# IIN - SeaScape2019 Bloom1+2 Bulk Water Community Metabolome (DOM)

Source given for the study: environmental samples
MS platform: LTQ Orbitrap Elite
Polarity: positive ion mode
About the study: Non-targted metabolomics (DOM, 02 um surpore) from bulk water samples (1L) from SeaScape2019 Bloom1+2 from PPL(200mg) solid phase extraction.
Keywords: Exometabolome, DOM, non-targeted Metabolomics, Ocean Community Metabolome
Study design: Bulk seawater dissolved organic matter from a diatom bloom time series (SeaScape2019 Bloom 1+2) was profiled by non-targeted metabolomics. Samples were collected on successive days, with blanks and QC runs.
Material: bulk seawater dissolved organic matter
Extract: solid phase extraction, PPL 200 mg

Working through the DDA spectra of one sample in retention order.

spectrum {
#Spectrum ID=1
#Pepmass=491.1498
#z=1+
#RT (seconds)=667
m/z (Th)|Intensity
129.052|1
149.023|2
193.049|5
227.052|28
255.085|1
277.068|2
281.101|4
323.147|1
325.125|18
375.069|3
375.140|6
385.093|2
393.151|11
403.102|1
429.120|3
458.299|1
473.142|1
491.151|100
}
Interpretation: Likely formula C22H28O11 ([M+Na]+, ion C22H28NaO11+).
Annotated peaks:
  491.151 = precursor
  393.151 = C18H26NaO8+ loss of C4H2O3
  375.140 = C18H24NaO7+
  325.125 = C14H22NaO7+
  281.101 = C14H17O6+
  277.068 = C12H14NaO6+
  255.085 = C12H15O6+
  227.052 = C8H12NaO6+
  193.049 = C10H9O4+
  149.023 = C8H5O3+
  129.052 = C4H10NaO3+

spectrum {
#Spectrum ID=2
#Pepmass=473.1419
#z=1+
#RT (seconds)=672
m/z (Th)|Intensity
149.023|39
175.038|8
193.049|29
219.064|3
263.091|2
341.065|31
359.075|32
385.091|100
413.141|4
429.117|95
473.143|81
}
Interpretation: The ion is C24H25O10+. Likely class: Carboxylic acids and derivatives.
Annotated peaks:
  473.143 = precursor
  429.117 = C22H21O9+ loss of C2H4O
  385.091 = C20H17O8+ loss of C4H8O2
  359.075 = C18H15O8+
  341.065 = C18H13O7+
  193.049 = C10H9O4+
  175.038 = C10H7O3+
  149.023 = C8H5O3+

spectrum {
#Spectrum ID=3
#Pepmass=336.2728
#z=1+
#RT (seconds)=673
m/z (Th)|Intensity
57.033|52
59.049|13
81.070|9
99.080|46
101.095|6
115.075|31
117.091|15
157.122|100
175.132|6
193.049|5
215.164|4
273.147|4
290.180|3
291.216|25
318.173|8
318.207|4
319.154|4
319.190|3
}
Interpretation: The ion is C17H38NO5+. Likely class: Organooxygen compounds.
Annotated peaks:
  291.216 = C15H31O5+ loss of C2H7N
  175.132 = C9H19O3+
  157.122 = C9H17O2+
  117.091 = C6H13O2+
  115.075 = C6H11O2+
  101.095 = C6H13O+
  99.080 = C6H11O+
  81.070 = C6H9+
  59.049 = C3H7O+
  57.033 = C3H5O+

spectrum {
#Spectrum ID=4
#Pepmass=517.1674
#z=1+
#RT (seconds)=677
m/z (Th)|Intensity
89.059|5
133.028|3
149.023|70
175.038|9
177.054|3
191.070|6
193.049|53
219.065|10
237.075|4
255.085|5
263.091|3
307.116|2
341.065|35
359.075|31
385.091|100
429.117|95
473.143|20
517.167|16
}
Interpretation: The ion is C26H29O11+. Likely class: Carboxylic acids and derivatives.
Annotated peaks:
  517.167 = precursor
  473.143 = C24H25O10+ loss of C2H4O
  429.117 = C22H21O9+ loss of C4H8O2
  385.091 = C20H17O8+
  359.075 = C18H15O8+
  341.065 = C18H13O7+
  255.085 = C12H15O6+
  237.075 = C12H13O5+
  219.065 = C12H11O4+
  193.049 = C10H9O4+
  191.070 = C11H11O3+
  175.038 = C10H7O3+
  149.023 = C8H5O3+
  89.059 = C4H9O2+

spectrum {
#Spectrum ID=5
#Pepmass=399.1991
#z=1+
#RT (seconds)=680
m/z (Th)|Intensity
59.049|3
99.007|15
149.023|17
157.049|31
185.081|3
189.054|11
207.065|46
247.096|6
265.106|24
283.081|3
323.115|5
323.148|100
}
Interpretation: Likely formula C20H30O8 ([M+H]+, ion C20H31O8+). Likely class: Benzene and substituted derivatives.
Annotated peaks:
  323.148 = C17H23O6+ loss of C3H8O2
  265.106 = C14H17O5+
  207.065 = C11H11O4+
  189.054 = C11H9O3+
  157.049 = C7H9O4+
  149.023 = C8H5O3+
  99.007 = C4H3O3+
Structure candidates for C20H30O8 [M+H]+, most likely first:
  bis[2-(2-hydroxypropoxy)propyl] benzene-1,4-dicarboxylate, CC(O)COC(C)COC(=O)c1ccc(C(=O)OCC(C)OCC(C)O)cc1: 31%
  CC(O)COCC(C)OC(=O)c1ccc(C(=O)OC(C)COCC(C)O)cc1: 12%
  bis[3-(3-hydroxypropoxy)propyl] benzene-1,4-dicarboxylate, O=C(OCCCOCCCO)c1ccc(C(=O)OCCCOCCCO)cc1: 4%
  other: 53%

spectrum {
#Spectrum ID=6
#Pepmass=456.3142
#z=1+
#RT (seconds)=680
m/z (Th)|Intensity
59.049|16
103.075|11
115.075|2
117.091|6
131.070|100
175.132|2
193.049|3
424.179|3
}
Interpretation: Likely formula C21H42O9 ([M+NH4]+, ion C21H46NO9+). Likely class: Organooxygen compounds.
Annotated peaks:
  131.070 = C6H11O3+
  117.091 = C6H13O2+
  103.075 = C5H11O2+
  59.049 = C3H7O+
Structure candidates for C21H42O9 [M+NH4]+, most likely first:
  CC(O)COC(C)COC(C)COC(C)COC(C)COC(C)COC(C)C(=O)O (in silico): 15%
  CC(O)COC(C)COC(C)COC(C)COC(C)COC(C)COCCC(=O)O: 5%
  other: 80%

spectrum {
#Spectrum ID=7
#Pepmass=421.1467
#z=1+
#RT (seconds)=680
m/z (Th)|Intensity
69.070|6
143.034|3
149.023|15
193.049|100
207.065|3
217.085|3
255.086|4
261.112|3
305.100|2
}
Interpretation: Tentative composition C21H25O9+.
Annotated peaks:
  255.086 = C12H15O6+
  193.049 = C10H9O4+
  149.023 = C8H5O3+
  69.070 = C5H9+

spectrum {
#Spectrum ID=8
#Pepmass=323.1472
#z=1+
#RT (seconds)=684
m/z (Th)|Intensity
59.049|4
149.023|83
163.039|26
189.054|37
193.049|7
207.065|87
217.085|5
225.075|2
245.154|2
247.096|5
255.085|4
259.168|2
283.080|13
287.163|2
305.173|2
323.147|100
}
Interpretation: The ion is C17H23O6+. Likely class: Benzene and substituted derivatives. Possibly formed in the source.
Annotated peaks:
  323.147 = precursor
  255.085 = C12H15O6+ loss of C5H8
  247.096 = C14H15O4+ loss of C3H8O2
  217.085 = C13H13O3+
  207.065 = C11H11O4+
  193.049 = C10H9O4+
  189.054 = C11H9O3+
  163.039 = C9H7O3+
  149.023 = C8H5O3+
  59.049 = C3H7O+

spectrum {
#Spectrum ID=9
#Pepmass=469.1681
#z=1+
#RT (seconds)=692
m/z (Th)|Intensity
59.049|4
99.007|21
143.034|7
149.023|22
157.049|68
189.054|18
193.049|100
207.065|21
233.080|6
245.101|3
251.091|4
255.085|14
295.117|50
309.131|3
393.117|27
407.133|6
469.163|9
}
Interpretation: The ion is C22H29O11+.
Annotated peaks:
  469.163 = precursor
  407.133 = C20H23O9+ loss of C2H6O2
  393.117 = C19H21O9+ loss of C3H8O2
  295.117 = C15H19O6+
  255.085 = C12H15O6+
  233.080 = C13H13O4+
  207.065 = C11H11O4+
  193.049 = C10H9O4+
  189.054 = C11H9O3+
  157.049 = C7H9O4+
  149.023 = C8H5O3+
  143.034 = C6H7O4+
  99.007 = C4H3O3+
  59.049 = C3H7O+

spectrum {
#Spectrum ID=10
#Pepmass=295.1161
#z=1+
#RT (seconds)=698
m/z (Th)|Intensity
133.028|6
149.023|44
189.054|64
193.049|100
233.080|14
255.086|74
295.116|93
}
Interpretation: The ion is C15H19O6+. Likely class: Benzene and substituted derivatives.
Annotated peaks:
  295.116 = precursor
  255.086 = C12H15O6+ loss of C3H4
  233.080 = C13H13O4+ loss of C2H6O2
  193.049 = C10H9O4+
  189.054 = C11H9O3+
  149.023 = C8H5O3+
  133.028 = C8H5O2+

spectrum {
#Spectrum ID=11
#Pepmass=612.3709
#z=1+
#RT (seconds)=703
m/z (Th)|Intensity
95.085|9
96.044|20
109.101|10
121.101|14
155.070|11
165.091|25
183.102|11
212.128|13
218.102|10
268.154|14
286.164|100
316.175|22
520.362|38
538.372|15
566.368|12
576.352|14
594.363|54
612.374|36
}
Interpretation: Tentative composition C32H54NO10+.
Annotated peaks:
  612.374 = precursor
  594.363 = C32H52NO9+ loss of H2O
  576.352 = C32H50NO8+ loss of 2 H2O
  566.368 = C31H52NO8+ loss of CH2O2
  538.372 = C30H52NO7+ loss of C2H2O3
  520.362 = C30H50NO6+ loss of C2H4O4
  316.175 = C15H26NO6+
  286.164 = C14H24NO5+
  268.154 = C14H22NO4+
  218.102 = C9H16NO5+
  212.128 = C11H18NO3+
  183.102 = C10H15O3+
  165.091 = C10H13O2+
  155.070 = C8H11O3+
  121.101 = C9H13+
  109.101 = C8H13+
  96.044 = C5H6NO+
  95.085 = C7H11+

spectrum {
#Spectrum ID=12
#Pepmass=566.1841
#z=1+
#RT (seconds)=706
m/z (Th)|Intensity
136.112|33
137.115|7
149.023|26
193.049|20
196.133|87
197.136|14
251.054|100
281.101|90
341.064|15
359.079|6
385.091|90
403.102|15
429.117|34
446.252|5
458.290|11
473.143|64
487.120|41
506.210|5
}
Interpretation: The ion is C26H32NO13+.
Annotated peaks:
  473.143 = C24H25O10+ loss of C2H7NO3
  429.117 = C22H21O9+
  403.102 = C20H19O9+
  385.091 = C20H17O8+
  341.064 = C18H13O7+
  281.101 = C14H17O6+
  251.054 = C12H11O6+
  196.133 = C11H18NO2+
  193.049 = C10H9O4+
  149.023 = C8H5O3+
